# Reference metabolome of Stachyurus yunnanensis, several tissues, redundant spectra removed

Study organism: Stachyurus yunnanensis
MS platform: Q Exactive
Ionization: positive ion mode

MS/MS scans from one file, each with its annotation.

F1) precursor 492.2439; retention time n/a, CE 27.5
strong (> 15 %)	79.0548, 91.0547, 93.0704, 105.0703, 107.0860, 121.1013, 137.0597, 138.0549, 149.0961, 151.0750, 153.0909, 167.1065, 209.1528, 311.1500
Tentative composition C22H38NO11+. Confidence 0.77.

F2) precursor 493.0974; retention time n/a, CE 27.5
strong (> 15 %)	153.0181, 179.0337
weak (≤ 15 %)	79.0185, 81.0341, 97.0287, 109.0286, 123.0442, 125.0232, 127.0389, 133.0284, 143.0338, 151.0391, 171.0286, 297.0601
Ion formula C22H21O13+; adduct and structure open. Confidence 1.00.

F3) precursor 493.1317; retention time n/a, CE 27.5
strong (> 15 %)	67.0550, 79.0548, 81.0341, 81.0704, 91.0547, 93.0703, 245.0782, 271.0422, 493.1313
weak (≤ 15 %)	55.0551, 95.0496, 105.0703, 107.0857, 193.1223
Likely formula C21H26O12 ([M+Na]+, ion C21H26NaO12+). Confidence 0.95.

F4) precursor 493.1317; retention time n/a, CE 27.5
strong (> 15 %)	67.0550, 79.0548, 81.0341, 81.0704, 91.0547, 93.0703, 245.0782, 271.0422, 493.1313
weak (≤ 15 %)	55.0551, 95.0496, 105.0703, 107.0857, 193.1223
Likely formula C21H26O12 ([M+Na]+, ion C21H26NaO12+). Confidence 0.95.

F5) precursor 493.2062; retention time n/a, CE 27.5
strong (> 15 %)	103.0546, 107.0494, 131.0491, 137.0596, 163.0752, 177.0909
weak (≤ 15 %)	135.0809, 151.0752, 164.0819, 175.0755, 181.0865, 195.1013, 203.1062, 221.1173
Ion formula C25H33O10+; adduct and structure open. Confidence 0.96.

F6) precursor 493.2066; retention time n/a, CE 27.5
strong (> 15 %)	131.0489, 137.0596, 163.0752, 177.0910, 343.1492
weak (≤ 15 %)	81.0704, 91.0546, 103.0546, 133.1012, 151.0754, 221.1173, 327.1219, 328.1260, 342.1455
Ion formula C25H33O10+; adduct and structure open. Confidence 0.96.

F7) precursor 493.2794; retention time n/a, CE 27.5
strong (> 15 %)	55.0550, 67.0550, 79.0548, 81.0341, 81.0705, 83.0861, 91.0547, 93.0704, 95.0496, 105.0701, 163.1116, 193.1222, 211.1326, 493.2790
Tentative composition C27H41O8+. Confidence 0.81.

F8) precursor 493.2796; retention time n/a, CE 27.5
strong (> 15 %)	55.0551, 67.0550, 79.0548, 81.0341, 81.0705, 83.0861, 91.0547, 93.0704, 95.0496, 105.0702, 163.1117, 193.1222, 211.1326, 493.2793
Tentative composition C27H41O8+. Confidence 0.81.

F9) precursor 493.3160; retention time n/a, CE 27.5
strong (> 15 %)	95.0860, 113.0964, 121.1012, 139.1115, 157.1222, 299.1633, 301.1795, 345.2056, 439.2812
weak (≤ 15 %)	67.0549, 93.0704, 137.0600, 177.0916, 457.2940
Level 3: related to the [M+H-H2O]+ ion of Makisteron-A, CC(CC(O)C(C)(O)C1CCC2(O)C3=CC(=O)C4CC(O)C(O)CC4(C)C3CCC12C)C(C)(C)O, with +O (+15.9949 Da). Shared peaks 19, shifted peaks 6. Ion formula C28H45O7+. The link is tentative.

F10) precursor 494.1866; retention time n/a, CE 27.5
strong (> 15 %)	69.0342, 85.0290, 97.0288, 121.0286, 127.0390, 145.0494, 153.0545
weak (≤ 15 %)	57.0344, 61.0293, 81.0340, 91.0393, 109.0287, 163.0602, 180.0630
Level 3: related to the [M+NH4]+ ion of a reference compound, C=CCc1ccc(OC2OC(COC3OC(CO)C(O)C(O)C3O)C(O)C(O)C2O)c(O)c1, with +O -CH2 (+1.9793 Da). (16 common, 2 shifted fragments) Ion C20H32NO13+, neutral C20H28O13. Treat the relationship as a lead only.

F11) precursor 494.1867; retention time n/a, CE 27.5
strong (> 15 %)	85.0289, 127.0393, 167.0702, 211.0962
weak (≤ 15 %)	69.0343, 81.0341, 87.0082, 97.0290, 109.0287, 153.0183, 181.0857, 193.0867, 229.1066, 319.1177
Likely formula C20H28O13 ([M+NH4]+, ion C20H32NO13+). Confidence 1.00.

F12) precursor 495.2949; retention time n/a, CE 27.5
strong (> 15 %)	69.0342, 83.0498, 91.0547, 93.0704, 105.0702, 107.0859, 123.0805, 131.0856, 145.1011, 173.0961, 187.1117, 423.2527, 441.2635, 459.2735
Ion formula C27H43O8+; adduct and structure open. Likely class: Steroids and steroid derivatives. Confidence 0.99.

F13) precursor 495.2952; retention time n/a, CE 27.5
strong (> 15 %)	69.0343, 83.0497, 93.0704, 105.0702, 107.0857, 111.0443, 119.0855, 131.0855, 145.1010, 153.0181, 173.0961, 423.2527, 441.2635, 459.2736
Ion formula C27H43O8+; adduct and structure open. Confidence 0.99.

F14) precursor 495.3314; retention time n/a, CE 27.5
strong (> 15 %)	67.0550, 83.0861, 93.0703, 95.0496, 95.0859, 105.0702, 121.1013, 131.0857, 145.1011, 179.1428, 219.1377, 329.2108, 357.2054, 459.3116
Likely formula C28H46O7 ([M+H]+, ion C28H47O7+). Confidence 0.88.

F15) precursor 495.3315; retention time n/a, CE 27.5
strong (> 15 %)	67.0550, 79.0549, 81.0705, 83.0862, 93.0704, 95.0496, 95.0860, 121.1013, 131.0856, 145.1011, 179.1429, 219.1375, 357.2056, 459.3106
Likely formula C28H46O7 ([M+H]+, ion C28H47O7+). Confidence 0.88.

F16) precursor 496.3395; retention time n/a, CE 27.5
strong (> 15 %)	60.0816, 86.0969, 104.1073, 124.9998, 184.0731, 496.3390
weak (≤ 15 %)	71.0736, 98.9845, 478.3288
lysophosphatidylcholine; LPC 16:0; C24H50NO7P; [M+H]+.

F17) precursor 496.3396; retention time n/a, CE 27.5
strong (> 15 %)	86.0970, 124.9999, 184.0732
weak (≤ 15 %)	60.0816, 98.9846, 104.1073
Level 3: LPC 16:0 | C24H50NO7P | [M+H]+.

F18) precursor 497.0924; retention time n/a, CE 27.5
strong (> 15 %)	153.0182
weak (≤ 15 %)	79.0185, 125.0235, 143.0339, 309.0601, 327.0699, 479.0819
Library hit: 3,4-di-O-galloylquinic acid; C21H20O14; [M+H]+; O=C(OC1CC(O)(C(=O)O)CC(O)C1OC(=O)c1cc(O)c(O)c(O)c1)c1cc(O)c(O)c(O)c1.

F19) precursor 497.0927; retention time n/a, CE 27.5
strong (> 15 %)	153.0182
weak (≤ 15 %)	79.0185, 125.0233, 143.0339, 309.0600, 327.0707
Neutral formula C21H20O14 ([M+H]+); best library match 3,4-di-O-galloylquinic acid, SMILES O=C(OC1CC(O)(C(=O)O)CC(O)C1OC(=O)c1cc(O)c(O)c(O)c1)c1cc(O)c(O)c(O)c1.

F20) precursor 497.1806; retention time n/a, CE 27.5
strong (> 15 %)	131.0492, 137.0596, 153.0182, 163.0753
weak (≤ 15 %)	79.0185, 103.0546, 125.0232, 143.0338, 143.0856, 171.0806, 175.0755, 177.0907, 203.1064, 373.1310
Ion formula C27H29O9+; adduct and structure open. Confidence 0.94.

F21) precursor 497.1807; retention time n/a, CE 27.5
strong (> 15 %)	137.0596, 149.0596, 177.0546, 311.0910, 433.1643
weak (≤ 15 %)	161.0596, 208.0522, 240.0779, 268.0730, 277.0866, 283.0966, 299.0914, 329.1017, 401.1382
Ion formula C27H29O9+; adduct and structure open. Confidence 0.95.

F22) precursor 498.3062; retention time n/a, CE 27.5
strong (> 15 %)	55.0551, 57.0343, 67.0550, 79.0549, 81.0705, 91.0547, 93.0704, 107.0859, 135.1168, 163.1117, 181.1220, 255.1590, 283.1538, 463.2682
Likely formula C26H40O8 ([M+NH4]+, ion C26H44NO8+). Confidence 0.99.

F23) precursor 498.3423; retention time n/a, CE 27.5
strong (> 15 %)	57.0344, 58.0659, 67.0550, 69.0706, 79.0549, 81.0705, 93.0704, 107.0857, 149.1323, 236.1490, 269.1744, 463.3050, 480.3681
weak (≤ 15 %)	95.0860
Ion formula C27H48NO7+; adduct and structure open. Confidence 1.00.

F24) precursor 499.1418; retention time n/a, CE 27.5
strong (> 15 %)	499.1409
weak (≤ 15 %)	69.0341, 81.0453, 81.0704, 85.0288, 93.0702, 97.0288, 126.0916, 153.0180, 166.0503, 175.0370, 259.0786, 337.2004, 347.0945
Ion formula C20H28NaO13+; adduct and structure open. Confidence 0.99.
Chance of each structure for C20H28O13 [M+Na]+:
- COC(=O)c1ccc(OC2OC(CO)C(O)C(O)C2OC2OC(CO)C(O)C(O)C2O)cc1: 14%
- COC(=O)c1ccc(OC2OC(CO)C(OC3OC(CO)C(O)C(O)C3O)C(O)C2O)cc1: 10%
- COc1cc(C=O)ccc1OC1OC(CO)C(OC2OC(CO)C(O)C(O)C2O)C(O)C1O: 5%
- Amygdalinic acid, O=C(O)C(OC1OC(COC2OC(CO)C(O)C(O)C2O)C(O)C(O)C1O)c1ccccc1: 4%
- something else: 67%

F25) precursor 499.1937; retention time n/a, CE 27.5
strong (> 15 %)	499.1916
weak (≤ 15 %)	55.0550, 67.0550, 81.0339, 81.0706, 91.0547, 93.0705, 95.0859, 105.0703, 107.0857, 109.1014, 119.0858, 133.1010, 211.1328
Best formula C25H32O9 as [M+Na]+; not identified further.

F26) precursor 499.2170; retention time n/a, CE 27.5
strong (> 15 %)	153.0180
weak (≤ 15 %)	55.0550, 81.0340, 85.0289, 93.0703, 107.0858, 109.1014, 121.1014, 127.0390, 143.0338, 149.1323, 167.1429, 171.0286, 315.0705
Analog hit: a known compound | CC1=CC(=O)CC(C)(C)C1CCC(C)OC1OC(COC(=O)c2cc(O)c(O)c(O)c2)C(O)C(O)C1O | [M+H]+ | delta -26.0157 | -C2H2. (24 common, 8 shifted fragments) So [M+H]+ of C24H34O11. Treat the relationship as a lead only.

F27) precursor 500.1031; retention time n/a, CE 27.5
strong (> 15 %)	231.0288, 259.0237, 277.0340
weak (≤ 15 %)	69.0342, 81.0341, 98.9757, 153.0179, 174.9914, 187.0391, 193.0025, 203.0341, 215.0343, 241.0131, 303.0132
Likely formula C20H18O14 ([M+NH4]+, ion C20H22NO14+). Likely class: Tannins. Confidence 0.97.

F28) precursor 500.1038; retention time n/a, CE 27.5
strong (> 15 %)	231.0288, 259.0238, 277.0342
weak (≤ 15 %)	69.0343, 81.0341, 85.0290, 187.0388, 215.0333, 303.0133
Likely formula C20H18O14 ([M+NH4]+, ion C20H22NO14+). Likely class: Tannins. Confidence 0.99.

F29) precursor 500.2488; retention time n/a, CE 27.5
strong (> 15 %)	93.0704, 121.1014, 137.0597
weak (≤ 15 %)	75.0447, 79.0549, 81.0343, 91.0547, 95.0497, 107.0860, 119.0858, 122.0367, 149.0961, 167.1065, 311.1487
Likely formula C24H34O10 ([M+NH4]+, ion C24H38NO10+). Confidence 1.00.

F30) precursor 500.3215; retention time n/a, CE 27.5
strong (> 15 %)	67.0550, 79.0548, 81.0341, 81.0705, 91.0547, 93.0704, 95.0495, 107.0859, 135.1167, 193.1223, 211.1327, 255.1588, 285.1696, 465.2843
Likely formula C26H42O8 ([M+NH4]+, ion C26H46NO8+). Confidence 0.99.

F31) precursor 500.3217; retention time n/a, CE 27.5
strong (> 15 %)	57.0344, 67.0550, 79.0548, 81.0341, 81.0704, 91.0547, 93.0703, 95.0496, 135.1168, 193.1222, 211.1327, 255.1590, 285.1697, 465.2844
Likely formula C26H42O8 ([M+NH4]+, ion C26H46NO8+). Confidence 0.99.

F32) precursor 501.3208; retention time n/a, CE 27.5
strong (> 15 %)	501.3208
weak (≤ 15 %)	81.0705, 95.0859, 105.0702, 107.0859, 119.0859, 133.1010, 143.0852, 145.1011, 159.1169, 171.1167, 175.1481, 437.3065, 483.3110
Likely formula C30H44O6 ([M+H]+, ion C30H45O6+). Confidence 0.75.

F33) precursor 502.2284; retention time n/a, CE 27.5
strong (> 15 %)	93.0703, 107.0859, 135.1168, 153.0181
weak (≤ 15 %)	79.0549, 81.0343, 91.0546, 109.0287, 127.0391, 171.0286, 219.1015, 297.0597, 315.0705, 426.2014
Likely formula C23H32O11 ([M+NH4]+, ion C23H36NO11+). Confidence 0.99.
